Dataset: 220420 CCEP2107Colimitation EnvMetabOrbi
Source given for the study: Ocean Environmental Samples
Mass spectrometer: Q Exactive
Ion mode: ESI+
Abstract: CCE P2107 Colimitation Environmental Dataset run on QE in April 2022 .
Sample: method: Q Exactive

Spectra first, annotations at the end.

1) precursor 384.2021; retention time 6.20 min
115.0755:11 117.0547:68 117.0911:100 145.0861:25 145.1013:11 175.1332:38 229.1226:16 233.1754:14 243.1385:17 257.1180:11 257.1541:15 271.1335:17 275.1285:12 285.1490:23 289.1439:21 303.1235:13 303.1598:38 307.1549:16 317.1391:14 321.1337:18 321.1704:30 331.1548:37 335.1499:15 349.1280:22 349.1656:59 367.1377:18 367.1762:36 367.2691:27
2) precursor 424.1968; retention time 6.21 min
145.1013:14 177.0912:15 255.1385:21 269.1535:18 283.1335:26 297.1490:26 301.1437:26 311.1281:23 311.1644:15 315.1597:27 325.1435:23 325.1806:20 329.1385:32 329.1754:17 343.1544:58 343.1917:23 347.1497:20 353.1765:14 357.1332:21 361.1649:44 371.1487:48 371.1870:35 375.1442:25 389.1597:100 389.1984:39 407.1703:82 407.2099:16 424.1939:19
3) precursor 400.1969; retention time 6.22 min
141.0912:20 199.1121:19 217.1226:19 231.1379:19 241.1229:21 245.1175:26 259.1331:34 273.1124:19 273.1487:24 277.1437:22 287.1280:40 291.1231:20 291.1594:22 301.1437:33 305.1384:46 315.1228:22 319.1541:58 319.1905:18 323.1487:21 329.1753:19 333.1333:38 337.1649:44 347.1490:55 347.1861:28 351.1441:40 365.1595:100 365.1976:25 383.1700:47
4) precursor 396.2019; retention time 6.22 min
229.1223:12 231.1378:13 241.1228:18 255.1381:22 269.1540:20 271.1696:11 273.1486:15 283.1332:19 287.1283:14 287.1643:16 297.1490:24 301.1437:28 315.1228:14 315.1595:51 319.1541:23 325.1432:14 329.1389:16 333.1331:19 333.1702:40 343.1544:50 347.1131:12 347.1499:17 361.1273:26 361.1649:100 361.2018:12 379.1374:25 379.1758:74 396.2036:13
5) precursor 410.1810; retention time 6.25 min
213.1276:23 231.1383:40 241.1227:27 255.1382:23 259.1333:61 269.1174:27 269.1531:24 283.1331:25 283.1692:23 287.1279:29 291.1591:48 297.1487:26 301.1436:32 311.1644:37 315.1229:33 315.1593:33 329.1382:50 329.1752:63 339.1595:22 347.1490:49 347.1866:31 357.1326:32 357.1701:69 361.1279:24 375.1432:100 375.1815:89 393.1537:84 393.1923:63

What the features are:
1 (384.2021): C19H30NO7+; most likely C19H26O7 as [M+NH4]+. No structure assigned.
Assigned peaks: 367.1762 C19H27O7+ (loss of NH3); 349.1656 C19H25O6+ (loss of H2O + NH3); 335.1499 C18H23O6+ (loss of CH7NO); 331.1548 C19H23O5+ (loss of 2 H2O + NH3); 321.1704 C18H25O5+ (loss of CH5NO2); 321.1337 C17H21O6+ (loss of C2H9NO); 317.1391 C18H21O5+ (loss of CH9NO2); 307.1549 C17H23O5+ (loss of C2H7NO2); 303.1598 C18H23O4+ (loss of CH7NO3); 303.1235 C17H19O5+ (loss of C2H11NO2); 289.1439 C17H21O4+ (loss of C2H9NO3); 285.1490 C18H21O3+ (loss of CH9NO4); 275.1285 C16H19O4+; 271.1335 C17H19O3+; 257.1541 C17H21O2+; 257.1180 C16H17O3+; 243.1385 C16H19O2+; 233.1754 C12H25O4+; 175.1332 C9H19O3+; 145.1013 C11H13+; 145.0861 C7H13O3+; 117.0911 C6H13O2+; 117.0547 C5H9O3+; 115.0755 C6H11O2+
2 (424.1968): C21H30NO8+; most likely C21H26O8 as [M+NH4]+. No structure assigned.
Assigned peaks: 424.1939 C21H30NO8+ (precursor); 407.1703 C21H27O8+ (loss of NH3); 389.1597 C21H25O7+ (loss of H2O + NH3); 375.1442 C20H23O7+ (loss of CH7NO); 371.1487 C21H23O6+ (loss of 2 H2O + NH3); 361.1649 C20H25O6+ (loss of CH5NO2); 357.1332 C20H21O6+ (loss of CH9NO2); 347.1497 C19H23O6+ (loss of C2H7NO2); 343.1544 C20H23O5+ (loss of CH7NO3); 329.1754 C20H25O4+ (loss of CH5NO4); 329.1385 C19H21O5+ (loss of C2H9NO3); 325.1435 C20H21O4+ (loss of CH9NO4); 315.1597 C19H23O4+; 311.1644 C20H23O3+; 311.1281 C19H19O4+; 301.1437 C18H21O4+; 297.1490 C19H21O3+; 283.1335 C18H19O3+; 269.1535 C18H21O2+; 255.1385 C17H19O2+; 177.0912 C11H13O2+; 145.1013 C11H13+
3 (400.1969): C19H30NO8+; most likely C19H26O8 as [M+NH4]+. No structure assigned.
Assigned peaks: 383.1700 C19H27O8+ (loss of NH3); 365.1595 C19H25O7+ (loss of H2O + NH3); 351.1441 C18H23O7+ (loss of CH7NO); 347.1490 C19H23O6+ (loss of 2 H2O + NH3); 337.1649 C18H25O6+ (loss of CH5NO2); 333.1333 C18H21O6+ (loss of CH9NO2); 323.1487 C17H23O6+ (loss of C2H7NO2); 319.1541 C18H23O5+ (loss of CH7NO3); 315.1228 C18H19O5+ (loss of CH11NO3); 305.1384 C17H21O5+ (loss of C2H9NO3); 301.1437 C18H21O4+ (loss of CH9NO4); 291.1594 C17H23O4+; 291.1231 C16H19O5+; 287.1280 C17H19O4+; 277.1437 C16H21O4+; 273.1487 C17H21O3+; 273.1124 C16H17O4+; 259.1331 C16H19O3+; 241.1229 C16H17O2+; 231.1379 C15H19O2+; 217.1226 C14H17O2+; 199.1121 C14H15O+; 141.0912 C8H13O2+
4 (396.2019): C20H30NO7+; most likely C20H26O7 as [M+NH4]+. No structure assigned.
Assigned peaks: 396.2036 C20H30NO7+ (precursor); 379.1758 C20H27O7+ (loss of NH3); 361.1649 C20H25O6+ (loss of H2O + NH3); 347.1499 C19H23O6+ (loss of CH7NO); 343.1544 C20H23O5+ (loss of 2 H2O + NH3); 333.1702 C19H25O5+ (loss of CH5NO2); 333.1331 C18H21O6+ (loss of C2H9NO); 329.1389 C19H21O5+ (loss of CH9NO2); 325.1432 C20H21O4+ (loss of H9NO3); 319.1541 C18H23O5+ (loss of C2H7NO2); 315.1595 C19H23O4+ (loss of CH7NO3); 315.1228 C18H19O5+ (loss of C2H11NO2); 301.1437 C18H21O4+ (loss of C2H9NO3); 297.1490 C19H21O3+ (loss of CH9NO4); 287.1643 C18H23O3+; 287.1283 C17H19O4+; 283.1332 C18H19O3+; 273.1486 C17H21O3+; 271.1696 C18H23O2+; 269.1540 C18H21O2+; 255.1381 C17H19O2+; 231.1378 C15H19O2+; 229.1223 C15H17O2+
5 (410.1810): C20H28NO8+; most likely C20H24O8 as [M+NH4]+. No structure assigned.
Assigned peaks: 393.1537 C20H25O8+ (loss of NH3); 375.1432 C20H23O7+ (loss of H2O + NH3); 361.1279 C19H21O7+ (loss of CH7NO); 357.1326 C20H21O6+ (loss of 2 H2O + NH3); 347.1490 C19H23O6+ (loss of CH5NO2); 329.1382 C19H21O5+ (loss of CH7NO3); 315.1593 C19H23O4+ (loss of CH5NO4); 315.1229 C18H19O5+ (loss of C2H9NO3); 301.1436 C18H21O4+; 297.1487 C19H21O3+; 291.1591 C17H23O4+; 287.1279 C17H19O4+; 283.1692 C19H23O2+; 283.1331 C18H19O3+; 269.1531 C18H21O2+; 269.1174 C17H17O3+; 259.1333 C16H19O3+; 255.1382 C17H19O2+; 241.1227 C16H17O2+; 231.1383 C15H19O2+; 213.1276 C15H17O+
